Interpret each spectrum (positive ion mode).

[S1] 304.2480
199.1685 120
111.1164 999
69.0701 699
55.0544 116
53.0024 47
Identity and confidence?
Unknown. RT = 17.2 min

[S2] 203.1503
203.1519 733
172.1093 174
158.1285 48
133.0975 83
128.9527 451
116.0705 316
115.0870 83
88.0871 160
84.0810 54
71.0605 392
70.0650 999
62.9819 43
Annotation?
Symmetric dimethylarginine, C8H18N4O2, [M+H]+, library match (level 2). SMILES CN=C(NC)NCCCC(N)C(=O)O. RT = 17.3 min.
Assigned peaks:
- 203.1519 precursor
- 158.1285 C7H16N3O+ (CH3NO lost)
- 133.0975 C5H13N2O2+ (*NCCCC(N)C(=O)O)
- 116.0705 C5H10NO2+ (*CCCC(N)C(=O)O)
- 115.0870 C5H11N2O+ (C3H8N2O lost)
- 88.0871 C3H10N3+ (C5H9NO2 lost)
- 71.0605 C3H7N2+ (C5H12N2O2 lost)
- 70.0650 C4H8N+ (C4H11N3O2 lost)

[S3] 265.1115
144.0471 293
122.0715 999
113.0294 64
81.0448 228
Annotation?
C12H17N4OS, seen as [M]+. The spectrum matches Thiamine, c1(=N)[nH]c(C)ncc1C[n+]1csc(CCO)c1C (MSI level 2). RT = 17.3 min.
Assigned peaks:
- 144.0471 C6H10NOS+ (C6H7N3 lost)
- 122.0715 C6H8N3+ (*Cc1cnc(C)[nH]c1=N)
- 81.0448 C4H5N2+ (C8H12N2OS lost)

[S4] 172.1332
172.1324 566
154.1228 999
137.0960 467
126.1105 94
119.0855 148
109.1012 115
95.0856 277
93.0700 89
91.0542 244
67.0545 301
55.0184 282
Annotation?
Level 2: gabapentin | C9H17NO2 | [M+H]+ | NCC1(CC(=O)O)CCCCC1. RT = 17.4 min.
Assigned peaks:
- 172.1324 precursor
- 154.1228 C9H16NO+ (H2O lost)
- 137.0960 C9H13O+ (H2O + NH3 lost)
- 119.0855 C9H11+ (2 H2O + NH3 lost)
- 109.1012 C8H13+ (CH5NO2 lost)
- 95.0856 C7H11+ (C2H7NO2 lost)
- 93.0700 C7H9+ (C2H9NO2 lost)
- 91.0542 C7H7+ (C2H11NO2 lost)
- 67.0545 C5H7+ (C4H11NO2 lost)
- 55.0184 C3H3O+ (C6H15NO lost)

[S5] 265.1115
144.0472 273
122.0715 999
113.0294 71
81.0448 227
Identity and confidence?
Thiamine, C12H17N4OS, [M]+, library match (level 2). SMILES Cc1ncc(C[n+]2csc(CCO)c2C)c(=N)[nH]1. RT = 17.6 min.
Assigned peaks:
- 144.0472 C6H10NOS+ (C6H7N3 lost)
- 122.0715 C6H8N3+ (*Cc1cnc(C)[nH]c1=N)
- 81.0448 C4H5N2+ (C8H12N2OS lost)

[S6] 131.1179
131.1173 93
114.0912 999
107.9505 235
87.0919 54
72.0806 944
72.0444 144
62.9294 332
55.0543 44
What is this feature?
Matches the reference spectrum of N-acetylputrescine. Formula C6H14N2O, ion [M+H]+, structure CC(=O)NCCCCN. RT = 17.7 min.
Assigned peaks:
- 131.1173 precursor
- 114.0912 C6H12NO+ (NH3 lost)
- 72.0806 C4H10N+ (*CCCCN)
- 72.0444 C3H6NO+ (C3H9N lost)
- 55.0543 C4H7+ (C2H8N2O lost)

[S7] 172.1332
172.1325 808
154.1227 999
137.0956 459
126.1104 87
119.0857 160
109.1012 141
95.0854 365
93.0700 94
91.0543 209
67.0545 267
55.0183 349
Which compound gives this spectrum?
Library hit: gabapentin; C9H17NO2; [M+H]+; C1CCCC(CN)(CC(=O)O)C1. RT = 17.7 min.
Assigned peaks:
- 172.1325 precursor
- 154.1227 C9H16NO+ (H2O lost)
- 137.0956 C9H13O+ (H2O + NH3 lost)
- 119.0857 C9H11+ (2 H2O + NH3 lost)
- 109.1012 C8H13+ (CH5NO2 lost)
- 95.0854 C7H11+ (C2H7NO2 lost)
- 93.0700 C7H9+ (C2H9NO2 lost)
- 91.0543 C7H7+ (C2H11NO2 lost)
- 67.0545 C5H7+ (C4H11NO2 lost)
- 55.0183 C3H3O+ (C6H15NO lost)

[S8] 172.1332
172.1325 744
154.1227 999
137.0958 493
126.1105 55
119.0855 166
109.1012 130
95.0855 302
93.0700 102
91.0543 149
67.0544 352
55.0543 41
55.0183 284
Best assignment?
Level 2: gabapentin | C9H17NO2 | [M+H]+ | NCC1(CC(=O)O)CCCCC1. RT = 18.0 min.
Assigned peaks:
- 172.1325 precursor
- 154.1227 C9H16NO+ (H2O lost)
- 137.0958 C9H13O+ (H2O + NH3 lost)
- 119.0855 C9H11+ (2 H2O + NH3 lost)
- 109.1012 C8H13+ (CH5NO2 lost)
- 95.0855 C7H11+ (C2H7NO2 lost)
- 93.0700 C7H9+ (C2H9NO2 lost)
- 91.0543 C7H7+ (C2H11NO2 lost)
- 67.0544 C5H7+ (C4H11NO2 lost)
- 55.0183 C3H3O+ (C6H15NO lost)

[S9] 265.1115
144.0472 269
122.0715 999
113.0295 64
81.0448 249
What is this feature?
C12H17N4OS, seen as [M]+. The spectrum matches Thiamine, Cc1ncc(C[n+]2csc(CCO)c2C)c(=N)[nH]1 (MSI level 2). RT = 18.1 min.
Assigned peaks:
- 144.0472 C6H10NOS+ (C6H7N3 lost)
- 122.0715 C6H8N3+ (*Cc1cnc(C)[nH]c1=N)
- 81.0448 C4H5N2+ (C8H12N2OS lost)

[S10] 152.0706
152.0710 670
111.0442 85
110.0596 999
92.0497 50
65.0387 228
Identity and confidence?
Neutral formula C8H9NO2 ([M+H]+); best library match 3-Acetamidophenol, SMILES CC(=O)Nc1cccc(O)c1. Could also be 2-Acetamidophenol (CC(=O)Nc1ccccc1O). RT = 18.2 min.
Assigned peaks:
- 152.0710 precursor
- 111.0442 C6H7O2+ (C2H3N lost)
- 110.0596 C6H8NO+ (C2H2O lost)
- 92.0497 C6H6N+ (C2H4O2 lost)
- 65.0387 C5H5+ (C3H5NO2 lost)

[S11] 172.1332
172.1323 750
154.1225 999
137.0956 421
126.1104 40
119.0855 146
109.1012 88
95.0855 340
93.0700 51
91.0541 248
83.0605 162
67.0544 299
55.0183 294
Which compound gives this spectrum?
Level 2: gabapentin | C9H17NO2 | [M+H]+ | NCC1(CC(=O)O)CCCCC1. RT = 18.2 min.
Assigned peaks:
- 172.1323 precursor
- 154.1225 C9H16NO+ (H2O lost)
- 137.0956 C9H13O+ (H2O + NH3 lost)
- 119.0855 C9H11+ (2 H2O + NH3 lost)
- 109.1012 C8H13+ (CH5NO2 lost)
- 95.0855 C7H11+ (C2H7NO2 lost)
- 93.0700 C7H9+ (C2H9NO2 lost)
- 91.0541 C7H7+ (C2H11NO2 lost)
- 67.0544 C5H7+ (C4H11NO2 lost)
- 55.0183 C3H3O+ (C6H15NO lost)

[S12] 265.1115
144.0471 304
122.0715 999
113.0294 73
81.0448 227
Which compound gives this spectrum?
[M]+, C12H17N4OS, Cc1ncc(C[n+]2csc(CCO)c2C)c(=N)[nH]1, Thiamine [level 2]. RT = 18.4 min.
Assigned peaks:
- 144.0471 C6H10NOS+ (C6H7N3 lost)
- 122.0715 C6H8N3+ (*Cc1cnc(C)[nH]c1=N)
- 81.0448 C4H5N2+ (C8H12N2OS lost)

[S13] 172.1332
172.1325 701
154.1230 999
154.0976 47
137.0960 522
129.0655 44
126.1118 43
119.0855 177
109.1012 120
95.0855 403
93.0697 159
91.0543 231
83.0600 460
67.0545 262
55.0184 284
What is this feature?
[M+H]+, C9H17NO2, NCC1(CC(=O)O)CCCCC1, gabapentin [level 2]. RT = 18.5 min.
Assigned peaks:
- 172.1325 precursor
- 154.1230 C9H16NO+ (H2O lost)
- 137.0960 C9H13O+ (H2O + NH3 lost)
- 119.0855 C9H11+ (2 H2O + NH3 lost)
- 109.1012 C8H13+ (CH5NO2 lost)
- 95.0855 C7H11+ (C2H7NO2 lost)
- 93.0697 C7H9+ (C2H9NO2 lost)
- 91.0543 C7H7+ (C2H11NO2 lost)
- 67.0545 C5H7+ (C4H11NO2 lost)
- 55.0184 C3H3O+ (C6H15NO lost)

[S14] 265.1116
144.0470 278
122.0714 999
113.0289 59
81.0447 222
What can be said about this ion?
Thiamine, C12H17N4OS, [M]+, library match (level 2). SMILES Cc1ncc(C[n+]2csc(CCO)c2C)c(=N)[nH]1. RT = 18.6 min.
Assigned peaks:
- 144.0470 C6H10NOS+ (C6H7N3 lost)
- 122.0714 C6H8N3+ (*Cc1cnc(C)[nH]c1=N)
- 81.0447 C4H5N2+ (C8H12N2OS lost)

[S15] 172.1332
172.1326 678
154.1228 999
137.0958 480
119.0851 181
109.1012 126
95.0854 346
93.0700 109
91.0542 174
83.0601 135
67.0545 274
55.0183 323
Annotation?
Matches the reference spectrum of gabapentin. Formula C9H17NO2, ion [M+H]+, structure NCC1(CC(=O)O)CCCCC1. RT = 18.7 min.
Assigned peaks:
- 172.1326 precursor
- 154.1228 C9H16NO+ (H2O lost)
- 137.0958 C9H13O+ (H2O + NH3 lost)
- 119.0851 C9H11+ (2 H2O + NH3 lost)
- 109.1012 C8H13+ (CH5NO2 lost)
- 95.0854 C7H11+ (C2H7NO2 lost)
- 93.0700 C7H9+ (C2H9NO2 lost)
- 91.0542 C7H7+ (C2H11NO2 lost)
- 67.0545 C5H7+ (C4H11NO2 lost)
- 55.0183 C3H3O+ (C6H15NO lost)

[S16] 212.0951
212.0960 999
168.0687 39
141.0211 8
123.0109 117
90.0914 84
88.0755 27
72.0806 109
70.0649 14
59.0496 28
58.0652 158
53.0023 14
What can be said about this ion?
No confident match or formula. RT = 18.9 min

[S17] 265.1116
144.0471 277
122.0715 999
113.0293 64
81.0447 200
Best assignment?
Putatively Thiamine (C12H17N4OS, [M]+): Cc1ncc(C[n+]2csc(CCO)c2C)c(=N)[nH]1. RT = 18.9 min.
Assigned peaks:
- 144.0471 C6H10NOS+ (C6H7N3 lost)
- 122.0715 C6H8N3+ (*Cc1cnc(C)[nH]c1=N)
- 81.0447 C4H5N2+ (C8H12N2OS lost)

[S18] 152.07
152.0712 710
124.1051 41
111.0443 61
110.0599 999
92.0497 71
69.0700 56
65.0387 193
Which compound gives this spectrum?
Neutral formula C8H9NO2 ([M+H]+); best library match Acetaminophen, SMILES c1cc(O)ccc1NC(C)=O. Alternative with the same formula: 3-Acetamidophenol (CC(=O)Nc1cccc(O)c1). RT = 19.0 min.
Assigned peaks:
- 152.0712 precursor
- 111.0443 C6H7O2+ (C2H3N lost)
- 110.0599 C6H8NO+ (C2H2O lost)
- 92.0497 C6H6N+ (C2H4O2 lost)
- 65.0387 C5H5+ (C3H5NO2 lost)

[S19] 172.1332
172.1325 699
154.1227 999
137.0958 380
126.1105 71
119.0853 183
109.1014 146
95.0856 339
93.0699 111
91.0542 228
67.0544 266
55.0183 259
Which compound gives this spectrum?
Putatively gabapentin (C9H17NO2, [M+H]+): NCC1(CC(=O)O)CCCCC1. RT = 19.0 min.
Assigned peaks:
- 172.1325 precursor
- 154.1227 C9H16NO+ (H2O lost)
- 137.0958 C9H13O+ (H2O + NH3 lost)
- 119.0853 C9H11+ (2 H2O + NH3 lost)
- 109.1014 C8H13+ (CH5NO2 lost)
- 95.0856 C7H11+ (C2H7NO2 lost)
- 93.0699 C7H9+ (C2H9NO2 lost)
- 91.0542 C7H7+ (C2H11NO2 lost)
- 67.0544 C5H7+ (C4H11NO2 lost)
- 55.0183 C3H3O+ (C6H15NO lost)

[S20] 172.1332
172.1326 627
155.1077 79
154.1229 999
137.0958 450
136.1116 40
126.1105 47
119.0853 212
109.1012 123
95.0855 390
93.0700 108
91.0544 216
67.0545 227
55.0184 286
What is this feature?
Neutral formula C9H17NO2 ([M+H]+); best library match gabapentin, SMILES C(N)C1(CC(=O)O)CCCCC1. RT = 19.3 min.
Assigned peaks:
- 172.1326 precursor
- 155.1077 C9H15O2+ (NH3 lost)
- 154.1229 C9H16NO+ (H2O lost)
- 137.0958 C9H13O+ (H2O + NH3 lost)
- 136.1116 C9H14N+ (2 H2O lost)
- 119.0853 C9H11+ (2 H2O + NH3 lost)
- 109.1012 C8H13+ (CH5NO2 lost)
- 95.0855 C7H11+ (C2H7NO2 lost)
- 93.0700 C7H9+ (C2H9NO2 lost)
- 91.0544 C7H7+ (C2H11NO2 lost)
- 67.0545 C5H7+ (C4H11NO2 lost)
- 55.0184 C3H3O+ (C6H15NO lost)

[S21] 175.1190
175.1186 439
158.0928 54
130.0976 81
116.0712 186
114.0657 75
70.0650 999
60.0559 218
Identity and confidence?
[M+H]+, C6H14N4O2, N=C(N)NCCCC(N)C(=O)O, Arginine [level 2]. RT = 19.5 min.
Assigned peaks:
- 175.1186 precursor
- 158.0928 C6H12N3O2+ (NH3 lost)
- 130.0976 C5H12N3O+ (CH3NO lost)
- 116.0712 C5H10NO2+ (*CCCC(N)C(=O)O)
- 70.0650 C4H8N+ (C2H7N3O2 lost)

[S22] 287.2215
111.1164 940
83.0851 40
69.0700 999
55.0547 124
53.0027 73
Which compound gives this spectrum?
[M+H]+ of 2,2,4-Trimethyl-1,3-pentadienol diisobutyrate (C16H30O4); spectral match. CC(C)C(=O)OC(C(C)C)C(C)(C)COC(=O)C(C)C. RT = 19.5 min.
Assigned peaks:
- 111.1164 C8H15+ (C8H16O4 lost)
- 83.0851 C6H11+
- 69.0700 C5H9+
- 55.0547 C4H7+

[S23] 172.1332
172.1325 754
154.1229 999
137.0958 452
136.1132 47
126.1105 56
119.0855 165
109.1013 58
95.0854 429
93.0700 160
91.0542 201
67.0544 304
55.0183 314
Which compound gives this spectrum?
[M+H]+, C9H17NO2, NCC1(CC(=O)O)CCCCC1, gabapentin [level 2]. RT = 19.5 min.
Assigned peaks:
- 172.1325 precursor
- 154.1229 C9H16NO+ (H2O lost)
- 137.0958 C9H13O+ (H2O + NH3 lost)
- 119.0855 C9H11+ (2 H2O + NH3 lost)
- 109.1013 C8H13+ (CH5NO2 lost)
- 95.0854 C7H11+ (C2H7NO2 lost)
- 93.0700 C7H9+ (C2H9NO2 lost)
- 91.0542 C7H7+ (C2H11NO2 lost)
- 67.0544 C5H7+ (C4H11NO2 lost)
- 55.0183 C3H3O+ (C6H15NO lost)

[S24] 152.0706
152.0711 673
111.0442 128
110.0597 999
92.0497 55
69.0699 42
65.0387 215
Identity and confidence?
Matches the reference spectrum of Acetaminophen. Formula C8H9NO2, ion [M+H]+, structure CC(=O)Nc1ccc(O)cc1. The isomer 2-Acetamidophenol (CC(=O)Nc1ccccc1O) fits about as well. RT = 19.7 min.
Assigned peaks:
- 152.0711 precursor
- 111.0442 C6H7O2+ (C2H3N lost)
- 110.0597 C6H8NO+ (C2H2O lost)
- 92.0497 C6H6N+ (C2H4O2 lost)
- 65.0387 C5H5+ (C3H5NO2 lost)

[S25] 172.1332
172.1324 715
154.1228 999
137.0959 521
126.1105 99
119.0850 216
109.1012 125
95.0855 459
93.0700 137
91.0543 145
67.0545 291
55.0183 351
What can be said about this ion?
C9H17NO2, seen as [M+H]+. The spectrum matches gabapentin, NCC1(CC(=O)O)CCCCC1 (MSI level 2). RT = 19.8 min.
Assigned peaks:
- 172.1324 precursor
- 154.1228 C9H16NO+ (H2O lost)
- 137.0959 C9H13O+ (H2O + NH3 lost)
- 119.0850 C9H11+ (2 H2O + NH3 lost)
- 109.1012 C8H13+ (CH5NO2 lost)
- 95.0855 C7H11+ (C2H7NO2 lost)
- 93.0700 C7H9+ (C2H9NO2 lost)
- 91.0543 C7H7+ (C2H11NO2 lost)
- 67.0545 C5H7+ (C4H11NO2 lost)
- 55.0183 C3H3O+ (C6H15NO lost)

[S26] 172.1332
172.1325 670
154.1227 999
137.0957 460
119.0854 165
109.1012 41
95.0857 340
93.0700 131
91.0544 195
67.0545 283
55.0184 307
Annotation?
C9H17NO2, seen as [M+H]+. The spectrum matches gabapentin, NCC1(CC(=O)O)CCCCC1 (MSI level 2). RT = 20.0 min.
Assigned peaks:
- 172.1325 precursor
- 154.1227 C9H16NO+ (H2O lost)
- 137.0957 C9H13O+ (H2O + NH3 lost)
- 119.0854 C9H11+ (2 H2O + NH3 lost)
- 109.1012 C8H13+ (CH5NO2 lost)
- 95.0857 C7H11+ (C2H7NO2 lost)
- 93.0700 C7H9+ (C2H9NO2 lost)
- 91.0544 C7H7+ (C2H11NO2 lost)
- 67.0545 C5H7+ (C4H11NO2 lost)
- 55.0184 C3H3O+ (C6H15NO lost)

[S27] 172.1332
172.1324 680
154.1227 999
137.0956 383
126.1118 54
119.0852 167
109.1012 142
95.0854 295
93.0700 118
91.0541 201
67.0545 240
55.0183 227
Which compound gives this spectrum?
[M+H]+ of gabapentin (C9H17NO2); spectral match. NCC1(CC(=O)O)CCCCC1. RT = 20.3 min.
Assigned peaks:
- 172.1324 precursor
- 154.1227 C9H16NO+ (H2O lost)
- 137.0956 C9H13O+ (H2O + NH3 lost)
- 119.0852 C9H11+ (2 H2O + NH3 lost)
- 109.1012 C8H13+ (CH5NO2 lost)
- 95.0854 C7H11+ (C2H7NO2 lost)
- 93.0700 C7H9+ (C2H9NO2 lost)
- 91.0541 C7H7+ (C2H11NO2 lost)
- 67.0545 C5H7+ (C4H11NO2 lost)
- 55.0183 C3H3O+ (C6H15NO lost)

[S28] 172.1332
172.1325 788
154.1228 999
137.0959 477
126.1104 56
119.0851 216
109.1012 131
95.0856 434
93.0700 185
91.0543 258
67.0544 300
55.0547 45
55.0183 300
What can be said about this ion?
Level 2: gabapentin | C9H17NO2 | [M+H]+ | NCC1(CC(=O)O)CCCCC1. RT = 20.5 min.
Assigned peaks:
- 172.1325 precursor
- 154.1228 C9H16NO+ (H2O lost)
- 137.0959 C9H13O+ (H2O + NH3 lost)
- 119.0851 C9H11+ (2 H2O + NH3 lost)
- 109.1012 C8H13+ (CH5NO2 lost)
- 95.0856 C7H11+ (C2H7NO2 lost)
- 93.0700 C7H9+ (C2H9NO2 lost)
- 91.0543 C7H7+ (C2H11NO2 lost)
- 67.0544 C5H7+ (C4H11NO2 lost)
- 55.0183 C3H3O+ (C6H15NO lost)

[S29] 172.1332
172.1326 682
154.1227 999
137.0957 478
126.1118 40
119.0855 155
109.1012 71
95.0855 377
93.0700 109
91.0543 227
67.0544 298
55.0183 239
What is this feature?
C9H17NO2, seen as [M+H]+. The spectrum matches gabapentin, NCC1(CC(=O)O)CCCCC1 (MSI level 2). RT = 20.8 min.
Assigned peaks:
- 172.1326 precursor
- 154.1227 C9H16NO+ (H2O lost)
- 137.0957 C9H13O+ (H2O + NH3 lost)
- 119.0855 C9H11+ (2 H2O + NH3 lost)
- 109.1012 C8H13+ (CH5NO2 lost)
- 95.0855 C7H11+ (C2H7NO2 lost)
- 93.0700 C7H9+ (C2H9NO2 lost)
- 91.0543 C7H7+ (C2H11NO2 lost)
- 67.0544 C5H7+ (C4H11NO2 lost)
- 55.0183 C3H3O+ (C6H15NO lost)

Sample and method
Source: Homo sapiens
Instrument: Q Exactive
Clinical group: resistant hypertension patients
Smoking: NonSmoker
Method: pHILIC, Q Exactive, positive mode MS/MS
Extract: chloroform/methanol/water (1:3:1)
Material: urine
Dataset: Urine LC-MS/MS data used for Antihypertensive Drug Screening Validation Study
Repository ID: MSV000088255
